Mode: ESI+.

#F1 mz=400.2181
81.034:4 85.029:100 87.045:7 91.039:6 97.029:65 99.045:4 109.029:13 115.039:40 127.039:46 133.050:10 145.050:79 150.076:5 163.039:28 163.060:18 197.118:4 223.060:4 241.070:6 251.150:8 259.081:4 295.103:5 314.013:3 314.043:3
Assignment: C16H34NO10+; most likely C16H30O10 as [M+NH4]+. No structure assigned. Class: Fatty Acyls. Elutes at 190 s.
Possible structures for C16H30O10 [M+NH4]+ (probability): CC(C)CCOC1OC(COC2OCC(O)C(O)C2O)C(O)C(O)C1O (0.10) | CCCCCOC1OC(COC2OCC(O)C(O)C2O)C(O)C(O)C1O (in silico) (0.08) | something else (0.82)
Peak formulas, by exact mass: 81.034 C5H5O+ | 85.029 C4H5O2+ | 87.045 C4H7O2+ | 91.039 C3H7O3+ | 97.029 C5H5O2+ | 99.045 C5H7O2+ | 109.029 C6H5O2+ | 115.039 C5H7O3+ | 127.039 C6H7O3+ | 133.050 C5H9O4+ | 145.050 C6H9O4+ | 150.076 C5H12NO4+ | 163.039 C9H7O3+ | 163.060 C6H11O5+ | 251.150 C11H23O6+

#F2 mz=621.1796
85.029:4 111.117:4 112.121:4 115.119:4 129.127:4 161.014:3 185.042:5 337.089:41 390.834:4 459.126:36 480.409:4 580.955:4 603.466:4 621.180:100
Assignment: C27H34NaO15+; most likely C27H34O15 as [M+Na]+. No structure assigned. Elutes at 193 s.
Peak formulas, by exact mass: 85.029 C4H5O2+ | 111.117 C8H15+ | 129.127 C8H17O+ | 185.042 C6H10NaO5+ | 337.089 C14H18NaO8+ | 459.126 C21H24NaO10+ | 621.180 C27H34NaO15+ precursor

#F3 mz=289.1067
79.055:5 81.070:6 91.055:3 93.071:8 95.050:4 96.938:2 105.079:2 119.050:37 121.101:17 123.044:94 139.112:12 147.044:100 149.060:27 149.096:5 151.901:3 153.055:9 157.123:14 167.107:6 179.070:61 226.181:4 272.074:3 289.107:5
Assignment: C16H17O5+; most likely C16H16O5 as [M+H]+. No structure assigned. Elutes at 193 s.
Possible structures for C16H16O5 [M+H]+ (probability): COc1ccc(C2COc3cc(O)ccc3C2)c(O)c1O (0.05) | COc1cc(C2CCc3ccc(O)cc3O2)cc(O)c1O (in silico) (0.05) | something else (0.90)
Peak formulas, by exact mass: 79.055 C6H7+ | 81.070 C6H9+ | 93.071 C7H9+ | 119.050 C8H7O+ | 121.101 C9H13+ | 123.044 C7H7O2+ | 147.044 C9H7O2+ | 149.060 C9H9O2+ | 149.096 C10H13O+ | 153.055 C8H9O3+ | 179.070 C10H11O3+ | 289.107 C16H17O5+ precursor

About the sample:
Species: Psychotria insularum
MS platform: Q Exactive
Preparation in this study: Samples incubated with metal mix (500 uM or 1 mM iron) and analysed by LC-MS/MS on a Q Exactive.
Material: leaf extract
Dose: 500 uM
Treatment: metal mix with iron, 500 uM
Title: 10142020 Fe binding compounds
